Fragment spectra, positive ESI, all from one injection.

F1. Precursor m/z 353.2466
95.085 111 (C7H11+)
143.085 233 (C11H11+)
145.101 107 (C11H13+)
157.101 123 (C12H13+ (C12H20O2 lost))
169.101 122 (C13H13+ (C11H20O2 lost))
183.117 112 (C14H15+ (C10H18O2 lost))
209.132 98 (C16H17+ (C8H16O2 lost))
225.163 111 (C17H21+ (C7H12O2 lost))
235.148 209 (C18H19+ (C6H14O2 lost))
253.158 170 (C18H21O+ (C6H12O lost))
271.169 380 (C18H23O2+ (C6H10 lost))
317.226 153 (C24H29+ (2 H2O lost))
335.237 291 (C24H31O+ (H2O lost))
353.246 999 (precursor)
-> Ion formula C24H33O2+; adduct and structure open. Likely class: Steroids and steroid derivatives. Possibly formed in the source. Confidence 0.99. RT = 5.8 min

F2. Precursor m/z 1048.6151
107.086 118 (C8H11+)
126.022 595 (C2H8NO3S+)
159.117 160 (C12H15+)
199.148 153 (C15H19+)
208.064 183 (C7H14NO4S+)
209.132 225
213.163 125 (C16H21+)
227.143 220 (C16H19O+)
319.241 278
337.251 485
462.266 999
480.277 615 (C26H42NO5S+)
498.288 476 (C26H44NO6S+)
516.299 230
-> Ion formula C52H94N3O14S2+; adduct and structure open. This ion alone may not settle the call. Confidence 0.98. RT = 5.8 min

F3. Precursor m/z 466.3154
76.039 287 (C2H6NO2+)
81.070 118 (C6H9+)
95.085 125 (C7H11+)
119.085 119 (C9H11+)
157.101 120 (C12H13+)
158.081 123 (C7H12NO3+)
199.148 110 (C15H19+)
209.132 218 (C16H17+)
213.164 134 (C16H21+)
227.143 128 (C16H19O+)
319.241 226 (C24H31+ (C2H13NO6 lost))
337.252 447 (C24H33O+ (C2H11NO5 lost))
412.284 999 (C26H38NO3+ (3 H2O lost))
430.294 213 (C26H40NO4+ (2 H2O lost))
-> [M+H]+ of glycocholic acid (C26H43NO6); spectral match. CC(CCC(=O)NCC(=O)O)C1CCC2C3C(O)CC4CC(O)CCC4(C)C3CC(O)C12C No standard was run, so an isomer is possible. Belongs to Lipids and lipid-like molecules / Steroids and steroid derivatives. RT = 5.7 min

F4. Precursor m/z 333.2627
55.054 226 (C4H7+)
67.054 628 (C5H7+)
69.070 278 (C5H9+)
79.054 194 (C6H7+)
81.070 836 (C6H9+)
93.070 248 (C7H9+)
95.085 746 (C7H11+)
107.086 141 (C8H11+)
109.101 382 (C8H13+)
121.101 185 (C9H13+)
123.117 188 (C9H15+)
135.117 150 (C10H15+ (C8H22O5 lost))
261.221 232 (C18H29O+ (H8O4 lost))
279.231 999 (C18H31O2+ (3 H2O lost))
-> Likely formula C18H36O5 ([M+H]+, ion C18H37O5+). Likely class: Fatty Acyls. Confidence 0.98. RT = 5.5 min.
Possible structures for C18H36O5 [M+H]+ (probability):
- CCCCCC(O)C(O)CC(O)CCCCCCCCC(=O)O (in silico), p=5%
- 9,10,13-trihydroxystearic acid, CCCCCC(O)CCC(O)C(O)CCCCCCCC(=O)O, p=4%
- 9,12,13-trihydroxyoctadecanoic acid, CCCCCC(O)C(O)CCC(O)CCCCCCCC(=O)O (in silico), p=3%
- other, p=88%

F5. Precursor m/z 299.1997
67.054 102 (C5H7+)
117.070 104 (C9H9+ (C11H18O2 lost))
129.070 156 (C10H9+ (C10H18O2 lost))
131.085 141 (C10H11+ (C10H16O2 lost))
141.070 125 (C11H9+ (C9H18O2 lost))
143.085 99 (C11H11+ (C9H16O2 lost))
155.085 181 (C12H11+ (C8H16O2 lost))
157.101 99 (C12H13+ (C8H14O2 lost))
169.101 214 (C13H13+ (C7H14O2 lost))
183.116 103 (C14H15+ (C6H12O2 lost))
215.143 138 (C15H19O+ (C5H8O lost))
239.179 157 (C18H23+ (C2H4O2 lost))
281.189 197 (C20H25O+ (H2O lost))
299.200 999 (precursor)
-> Ion formula C20H27O2+; adduct and structure open. Confidence 1.00. RT = 5.8 min

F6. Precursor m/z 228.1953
55.054 390 (C4H7+ (C9H19NO2 lost))
67.054 505 (C5H7+ (C8H19NO2 lost))
69.070 204 (C5H9+ (C8H17NO2 lost))
81.070 486 (C6H9+ (C7H17NO2 lost))
83.085 363 (C6H11+ (C7H15NO2 lost))
93.070 130 (C7H9+ (C6H17NO2 lost))
95.085 999 (C7H11+ (C6H15NO2 lost))
97.101 215 (C7H13+ (C6H13NO2 lost))
109.101 504 (C8H13+ (C5H13NO2 lost))
118.967 134
119.975 239
163.965 140
175.148 418 (C13H19+ (2 H2O + NH3 lost))
193.158 264 (C13H21O+ (H2O + NH3 lost))
-> Ion formula C13H26NO2+; adduct and structure open. Confidence 0.99. RT = 5.9 min

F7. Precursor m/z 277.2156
55.054 175 (C4H7+)
67.054 334 (C5H7+)
69.070 157 (C5H9+)
79.054 279 (C6H7+ (C12H22O2 lost))
81.070 401 (C6H9+ (C12H20O2 lost))
83.085 127 (C6H11+ (C12H18O2 lost))
93.070 556 (C7H9+ (C11H20O2 lost))
95.086 230 (C7H11+ (C11H18O2 lost))
107.085 258 (C8H11+ (C10H18O2 lost))
109.101 145 (C8H13+ (C10H16O2 lost))
119.085 120 (C9H11+ (C9H18O2 lost))
121.101 144 (C9H13+ (C9H16O2 lost))
135.117 160 (C10H15+ (C8H14O2 lost))
277.215 999 (precursor)
-> Ion formula C18H29O2+; adduct and structure open. Confidence 1.00. RT = 5.6 min

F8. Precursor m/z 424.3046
95.085 126 (C7H11+)
143.085 176 (C11H11+)
145.101 151 (C11H13+)
157.101 130 (C12H13+)
209.132 139 (C16H17+)
235.147 169
245.153 130
253.158 99
271.168 196
317.226 167
335.236 447 (C24H31O+ (H11NO4 lost))
353.247 999 (C24H33O2+ (H9NO3 lost))
371.257 408 (C24H35O3+ (2 H2O + NH3 lost))
389.268 358 (C24H37O4+ (H2O + NH3 lost))
-> Ion formula C24H42NO5+; adduct and structure open. Likely class: Steroids and steroid derivatives. Confidence 1.00. RT = 5.8 min

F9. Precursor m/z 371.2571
81.070 103 (C6H9+)
105.070 145 (C8H9+)
107.085 126 (C8H11+)
131.086 116 (C10H11+)
145.101 138 (C11H13+)
157.101 101 (C12H13+)
159.117 126 (C12H15+)
183.117 96
197.133 116 (C15H17+ (C9H18O3 lost))
211.148 99 (C16H19+ (C8H16O3 lost))
237.164 136
252.187 208
353.247 999 (C24H33O2+ (H2O lost))
371.258 777 (precursor)
-> Level 3: related to the [M+H-H2O]+ ion of ChenoDeoxyCholic acid, CC(CCC(=O)O)C1CCC2C3C(O)CC4CC(O)CCC4(C)C3CCC12C, with -H4 (-4.0313 Da). That gives C24H35O3+. The formula is firmer than the structure. RT = 5.9 min

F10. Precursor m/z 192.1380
72.044 50 (C3H6NO+ (C9H12 lost))
91.054 42 (C7H7+ (C5H11NO lost))
100.076 50 (C5H10NO+ (C7H8 lost))
109.065 102 (C7H9O+ (C5H9N lost))
119.049 999 (C8H7O+ (C4H11N lost))
192.138 581 (precursor)
-> DEET, C12H17NO, [M+H]+, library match (level 2). SMILES CCN(CC)C(=O)c1cccc(C)c1 Regioisomers cannot be ruled out by MS2. Class: Benzenoids / Benzene and substituted derivatives. RT = 6.0 min

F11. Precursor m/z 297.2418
55.054 221 (C4H7+)
67.054 608 (C5H7+)
69.070 341 (C5H9+)
79.054 244 (C6H7+)
81.070 800 (C6H9+)
93.070 273 (C7H9+)
95.085 726 (C7H11+)
107.085 171 (C8H11+ (C10H22O3 lost))
109.101 393 (C8H13+ (C10H20O3 lost))
121.101 194 (C9H13+ (C9H20O3 lost))
135.117 169 (C10H15+ (C8H18O3 lost))
261.221 248 (C18H29O+ (2 H2O lost))
279.231 999 (C18H31O2+ (H2O lost))
297.242 192 (precursor)
-> Ion formula C18H33O3+; adduct and structure open. Confidence 1.00. RT = 5.5 min

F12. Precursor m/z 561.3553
105.070 77 (C8H9+)
126.022 451 (C2H8NO3S+)
159.117 97 (C12H15+)
199.148 106 (C15H19+)
208.063 98 (C7H14NO4S+)
209.132 144
213.164 83 (C16H21+)
227.142 91 (C16H19O+)
319.240 118 (C16H35N2O2S+)
337.251 329 (C16H37N2O3S+)
462.266 999 (C26H40NO4S+ (C2H13NO3 lost))
480.277 387 (C26H42NO5S+ (C2H11NO2 lost))
498.290 113
561.354 90 (precursor)
-> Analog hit: Taurocholic acid | CC(CCC(=O)NCCS(=O)(=O)O)C1CCC2C3C(O)CC4CC(O)CCC4(C)C3CC(O)C12C | [M+NH4]+ | delta +28.0313 | +C2H4. Formula C28H49NO7S, [M+NH4]+. The scaffold is a hypothesis. RT = 5.7 min

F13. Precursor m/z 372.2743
67.054 473 (C5H7+)
69.070 238 (C5H9+)
79.054 484 (C6H7+)
81.070 388 (C6H9+)
93.070 394 (C7H9+)
105.070 557 (C8H9+)
117.070 999 (C9H9+)
119.085 484 (C9H11+)
131.085 396 (C10H11+)
133.101 886 (C10H13+)
143.085 236 (C11H11+)
161.096 787 (C11H13O+)
179.106 248 (C11H15O2+ (C9H23NO3 lost))
301.216 411 (C20H29O2+ (H9NO3 lost))
-> Likely formula C20H34O5 ([M+NH4]+, ion C20H38NO5+). Likely class: Fatty Acyls. Confidence 0.96. RT = 5.9 min.
Possible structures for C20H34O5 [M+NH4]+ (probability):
- 13,14-dihydro-15-keto-PGF2alpha (LMFA03010027), CCCCCC(=O)CCC1C(O)CC(O)C1CC=CCCCC(=O)O, p=36%
- other, p=64%

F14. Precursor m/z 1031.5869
70.065 121 (C4H8N+)
126.022 711 (C2H8NO3S+)
157.101 125 (C12H13+)
159.117 120 (C12H15+)
199.148 121 (C15H19+)
208.063 123 (C7H14NO4S+)
209.132 196
213.164 134 (C16H21+)
227.142 185 (C16H19O+)
319.241 194
337.252 377
462.266 999 (C26H40NO4S+)
480.277 524 (C26H42NO5S+)
498.288 253 (C26H44NO6S+)
-> Ion formula C52H91N2O14S2+; adduct and structure open. Likely class: Steroids and steroid derivatives. Confidence 1.00. RT = 5.9 min.
Possible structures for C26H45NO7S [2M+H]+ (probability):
- Taurocholic acid, CC(CCC(=O)NCCS(=O)(=O)O)C1CCC2C3C(O)CC4CC(O)CCC4(C)C3CC(O)C12C, p=30%
- other, p=70%

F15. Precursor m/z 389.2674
81.070 129 (C6H9+)
93.070 112 (C7H9+)
95.085 144 (C7H11+)
105.070 159 (C8H9+)
145.101 152 (C11H13+)
159.117 152 (C12H15+)
197.132 135 (C15H17+ (C9H20O4 lost))
211.148 108 (C16H19+ (C8H18O4 lost))
243.137 132 (C16H19O2+ (C8H18O2 lost))
307.241 174 (C23H31+ (CH6O4 lost))
335.236 152 (C24H31O+ (3 H2O lost))
353.247 999 (C24H33O2+ (2 H2O lost))
371.258 403 (C24H35O3+ (H2O lost))
389.268 106 (precursor)
-> Ion formula C24H37O4+; adduct and structure open. Likely class: Steroids and steroid derivatives. Possibly formed in the source. Confidence 1.00. RT = 5.9 min

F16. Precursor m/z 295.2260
55.054 444 (C4H7+)
67.054 752 (C5H7+)
71.085 393 (C5H11+)
79.054 446 (C6H7+)
81.070 684 (C6H9+)
83.085 247 (C6H11+)
91.054 247 (C7H7+)
93.070 404 (C7H9+)
95.085 465 (C7H11+)
99.080 340 (C6H11O+ (C12H20O2 lost))
107.085 313 (C8H11+ (C10H20O3 lost))
151.111 369 (C10H15O+ (C8H16O2 lost))
277.216 999 (C18H29O2+ (H2O lost))
295.227 486 (precursor)
-> Ion formula C18H31O3+; adduct and structure open. Confidence 1.00. RT = 5.6 min

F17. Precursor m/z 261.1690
55.054 999 (C4H7+)
73.065 227 (C4H9O+ (C9H16O4 lost))
83.049 309 (C5H7O+ (C8H18O4 lost))
83.085 497 (C6H11+ (C7H14O5 lost))
97.065 106 (C6H9O+ (C7H16O4 lost))
101.060 218 (C5H9O2+ (C8H16O3 lost))
111.044 806 (C6H7O2+ (C7H18O3 lost))
115.075 605 (C6H11O2+ (C7H14O3 lost))
129.054 500 (C6H9O3+ (C7H16O2 lost))
143.070 453 (C7H11O3+ (C6H14O2 lost))
147.065 214 (C6H11O4+ (C7H14O lost))
161.081 664 (C7H13O4+ (C6H12O lost))
211.132 167 (C12H19O3+ (CH6O2 lost))
229.143 110 (C12H21O4+ (CH4O lost))
-> Likely formula C13H24O5 ([M+H]+, ion C13H25O5+). Confidence 1.00. RT = 5.5 min.
Possible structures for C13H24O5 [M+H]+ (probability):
- 6-O-(6-hydroxyhexyl) 1-O-methyl hexanedioate, COC(=O)CCCCC(=O)OCCCCCCO, p=45%
- O=C(O)CCCCCC(=O)OCCCCCCO (in silico), p=6%
- other, p=49%

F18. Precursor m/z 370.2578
67.054 356 (C5H7+)
79.054 390 (C6H7+)
81.070 323 (C6H9+)
93.070 346 (C7H9+)
105.070 473 (C8H9+)
117.070 837 (C9H9+)
131.085 842 (C10H11+)
145.101 461 (C11H13+)
163.075 463 (C10H11O2+)
169.101 339 (C13H13+)
173.132 599 (C13H17+ (C7H19NO5 lost))
233.153 959
299.200 999 (C20H27O2+ (H9NO3 lost))
317.210 664 (C20H29O3+ (2 H2O + NH3 lost))
-> Prostaglandin E2, CCCCCC(O)C=CC1C(O)CC(=O)C1CC=CCCCC(=O)O or a close isomer (C20H32O5, [M+NH4]+). Likely class: Fatty Acyls. Confidence 0.90. RT = 5.8 min.
Possible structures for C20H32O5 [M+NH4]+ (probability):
- Prostaglandin E2, CCCCCC(O)C=CC1C(O)CC(=O)C1CC=CCCCC(=O)O, p=34%
- PGI2, CCCCCC(O)C=CC1C(O)CC2OC(=CCCCC(=O)O)CC21, p=6%
- CCCCCC=CCC(O)C=CC1C(=O)CC(O)C1CCCC(=O)O, p=6%
- CCCCC(O)CC=CC1C(O)CC(=O)C1CC=CCCCC(=O)O, p=4%
- CCCCCC(O)C=CC1C(O)CC2OCC(=CCCCC(=O)O)C21, p=3%
- other, p=47%

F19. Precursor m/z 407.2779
107.085 137 (C8H11+)
145.101 159 (C11H13+)
147.117 107 (C11H15+)
157.101 116 (C12H13+)
159.117 118 (C12H15+)
197.132 148 (C15H17+)
199.147 107 (C15H19+)
213.163 169 (C16H21+ (C8H18O5 lost))
243.138 289
307.241 287 (C23H31+ (CH8O5 lost))
335.236 230 (C24H31O+ (H8O4 lost))
353.246 999 (C24H33O2+ (3 H2O lost))
371.257 350 (C24H35O3+ (2 H2O lost))
389.267 214 (C24H37O4+ (H2O lost))
-> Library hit: 3-alpha-7-beta-12-keto; C24H38O5; [M+H]+; CC(CCC(=O)O)C1CCC2C3C(O)CC4CC(O)CCC4(C)C3CC(=O)C12C. (Lipids and lipid-like molecules > Steroids and steroid derivatives). RT = 5.8 min

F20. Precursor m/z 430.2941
76.039 378 (C2H6NO2+)
95.085 153 (C7H11+)
105.070 155 (C8H9+)
107.085 156 (C8H11+)
157.101 162 (C12H13+)
159.117 163 (C12H15+)
199.148 164 (C15H19+)
209.132 265 (C16H17+)
213.163 170 (C16H21+)
227.143 161 (C16H19O+)
319.242 285 (C24H31+ (C2H9NO4 lost))
337.252 504 (C24H33O+ (C2H7NO3 lost))
412.284 999 (C26H38NO3+ (H2O lost))
430.294 197 (precursor)
-> Ion formula C26H40NO4+; adduct and structure open. Likely class: Steroids and steroid derivatives. Confidence 1.00. RT = 5.7 min

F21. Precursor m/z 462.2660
95.085 122 (C7H11+)
105.070 135 (C8H9+)
119.085 153 (C9H11+)
126.022 779 (C2H8NO3S+)
145.101 138 (C11H13+)
157.101 146 (C12H13+)
159.117 147 (C12H15+)
199.148 156 (C15H19+)
208.064 126 (C7H14NO4S+)
209.132 206 (C16H17+)
227.143 154
319.241 238 (C24H31+ (C2H9NO4S lost))
337.252 535 (C24H33O+ (C2H7NO3S lost))
462.266 999 (precursor)
-> Level 3: related to the [M+H-2H2O]+ ion of Taurocholic acid, CC(CCC(=O)NCCS(=O)(=O)O)C1CCC2C3C(O)CC4CC(O)CCC4(C)C3CC(O)C12C, with -H2O (-18.0106 Da). That gives C26H40NO4S+. Treat the relationship as a lead only. RT = 5.8 min

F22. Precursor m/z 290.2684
56.050 98 (C3H6N+)
57.070 87 (C4H9+)
58.065 59 (C3H8N+)
60.044 18 (C2H6NO+)
71.085 38 (C5H11+)
74.060 101 (C3H8NO+)
85.101 17 (C6H13+)
88.076 317 (C4H10NO+)
118.086 64 (C5H12NO2+ (C11H24O lost))
122.081 53 (C4H12NO3+ (C12H24 lost))
242.247 392 (C15H32NO+ (CH4O2 lost))
272.258 20 (C16H34NO2+ (H2O lost))
290.268 999 (precursor)
-> Ion formula C16H36NO3+; adduct and structure open. Likely class: Organonitrogen compounds. Confidence 0.99. RT = 6.0 min

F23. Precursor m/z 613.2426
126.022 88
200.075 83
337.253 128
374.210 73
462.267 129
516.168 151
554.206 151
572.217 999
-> Not annotated. RT = 5.9 min

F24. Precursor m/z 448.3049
76.039 312 (C2H6NO2+)
95.085 121 (C7H11+)
105.070 135 (C8H9+)
119.085 127 (C9H11+)
157.101 143 (C12H13+)
159.117 123 (C12H15+)
199.148 128 (C15H19+)
209.132 255 (C16H17+)
213.163 130 (C16H21+)
227.143 132 (C16H19O+)
319.241 214 (C24H31+ (C2H11NO5 lost))
337.252 427 (C24H33O+ (C2H9NO4 lost))
412.284 999 (C26H38NO3+ (2 H2O lost))
430.294 167 (C26H40NO4+ (H2O lost))
-> Ion formula C26H42NO5+; adduct and structure open. Likely class: Steroids and steroid derivatives. Confidence 1.00. RT = 5.7 min

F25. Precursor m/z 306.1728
55.018 54 (C3H3O+)
57.070 395 (C4H9+)
69.070 204 (C5H9+)
71.085 389 (C5H11+)
76.021 59 (C2H6NS+)
105.000 999 (C3H5O2S+)
111.117 114 (C8H15+ (C6H13NO4S lost))
113.132 88 (C8H17+ (C6H11NO4S lost))
130.032 54 (C5H8NOS+ (C9H20O3 lost))
177.021 267 (C6H9O4S+ (C8H19N lost))
194.048 107 (C6H12NO4S+ (C8H16 lost))
217.125 43 (C11H21O2S+ (C3H7NO2 lost))
306.173 139 (precursor)
-> Likely formula C14H27NO4S ([M+H]+, ion C14H28NO4S+). Likely class: Carboxylic acids and derivatives. Confidence 1.00. RT = 5.6 min.
Possible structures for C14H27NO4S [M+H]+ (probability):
- CCCCC(CC)COC(=O)CCSCC(N)C(=O)O (in silico), p=18%
- CC(C)CCCCCOC(=O)CCSCC(N)C(=O)O (in silico), p=3%
- CCCCCCCCOC(=O)CCSCC(N)C(=O)O (in silico), p=3%
- other, p=76%

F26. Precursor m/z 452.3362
62.060 696 (C2H8NO+)
105.070 94 (C8H9+)
107.085 97 (C8H11+)
119.085 93 (C9H11+)
144.102 171 (C7H14NO2+)
159.116 96 (C12H15+)
199.148 92 (C15H19+)
209.132 127 (C16H17+)
213.163 106 (C16H21+)
319.242 113 (C24H31+ (C2H15NO5 lost))
337.251 235 (C24H33O+ (C2H13NO4 lost))
398.304 999 (C26H40NO2+ (3 H2O lost))
416.315 240 (C26H42NO3+ (2 H2O lost))
434.326 110 (C26H44NO4+ (H2O lost))
-> Likely formula C26H45NO5 ([M+H]+, ion C26H46NO5+). Likely class: Steroids and steroid derivatives. Confidence 0.98. RT = 5.6 min

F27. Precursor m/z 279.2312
55.054 224 (C4H7+)
67.054 646 (C5H7+)
69.070 254 (C5H9+)
79.054 224 (C6H7+)
81.070 708 (C6H9+ (C12H22O2 lost))
93.070 219 (C7H9+ (C11H22O2 lost))
95.085 620 (C7H11+ (C11H20O2 lost))
107.085 165 (C8H11+ (C10H20O2 lost))
109.101 312 (C8H13+ (C10H18O2 lost))
121.101 142 (C9H13+ (C9H18O2 lost))
123.117 191 (C9H15+ (C9H16O2 lost))
135.117 129 (C10H15+ (C8H16O2 lost))
261.221 242 (C18H29O+ (H2O lost))
279.231 999 (precursor)
-> Ion formula C18H31O2+; adduct and structure open. Likely class: Fatty Acyls. Confidence 1.00. RT = 5.5 min

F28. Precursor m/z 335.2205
67.054 648 (C5H7+)
79.054 467 (C6H7+)
81.070 577 (C6H9+)
93.070 475 (C7H9+)
105.070 683 (C8H9+)
117.070 580 (C9H9+)
119.085 456 (C9H11+)
131.085 765 (C10H11+)
143.085 443 (C11H11+ (C9H20O4 lost))
145.101 471 (C11H13+ (C9H18O4 lost))
169.101 438 (C13H13+ (C7H18O4 lost))
209.132 882
299.200 999 (C20H27O2+ (2 H2O lost))
317.212 659
-> Best ion formula, uncertain: C20H31O4+. Confidence 0.81. RT = 5.8 min

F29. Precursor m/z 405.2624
81.070 167 (C6H9+)
93.070 210 (C7H9+)
95.086 140 (C7H11+)
105.070 136 (C8H9+)
107.085 100 (C8H11+)
119.085 101 (C9H11+)
143.085 93 (C11H11+)
157.102 129 (C12H13+)
159.117 108 (C12H15+)
323.235 102
333.221 191 (C24H29O+ (H8O4 lost))
351.231 609 (C24H31O2+ (3 H2O lost))
369.242 708 (C24H33O3+ (2 H2O lost))
387.252 999 (C24H35O4+ (H2O lost))
-> Likely formula C24H36O5 ([M+H]+, ion C24H37O5+). Likely class: Steroids and steroid derivatives. Confidence 0.82. RT = 5.6 min.
Possible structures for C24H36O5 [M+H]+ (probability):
- 12alpha-hydroxy-3,7-diketocholanic acid, CC(CCC(=O)O)C1CCC2C3C(=O)CC4CC(=O)CCC4(C)C3CC(O)C12C, p=15%
- 3alpha,12alpha-Dihydroxy-6-oxo-5beta-chol-7-en-24-oic Acid, CC(CCC(=O)O)C1CCC2C3=CC(=O)C4CC(O)CCC4(C)C3CC(O)C21C, p=9%
- 6,7-diketolithocholic acid, CC(CCC(=O)O)C1CCC2C3C(=O)C(=O)C4CC(O)CCC4(C)C3CCC12C, p=4%
- 3alpha-Hydroxy-1,7-dioxo-5beta-cholan-24-oic Acid, CC(CCC(=O)O)C1CCC2C3C(=O)CC4CC(O)CC(=O)C4(C)C3CCC12C, p=4%
- 2beta,3beta-Dihydroxy-6-oxo-5alpha-chol-7-en-24-oic acid, CC(CCC(=O)O)C1CCC2C3=CC(=O)C4CC(O)C(O)CC4(C)C3CCC21C, p=3%
- other, p=65%

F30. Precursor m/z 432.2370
69.033 92 (C4H5O+)
93.070 113 (C7H9+)
105.070 999 (C8H9+)
121.065 260 (C8H9O+)
147.065 44 (C6H11O4+)
387.179 60 (C22H27O6+ (C2H7N lost))
-> Best ion formula, uncertain: C24H34NO6+. Confidence 0.85. RT = 6.0 min

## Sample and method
Sample origin: Mus musculus
Instrument: Q Exactive
Study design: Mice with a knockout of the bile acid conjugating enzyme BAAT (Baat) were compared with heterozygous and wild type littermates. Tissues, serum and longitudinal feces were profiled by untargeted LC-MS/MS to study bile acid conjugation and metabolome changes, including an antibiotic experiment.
Material: ileum
Extract: 70% methanol
Dataset: BAAT knockout mouse metabolome
Accession: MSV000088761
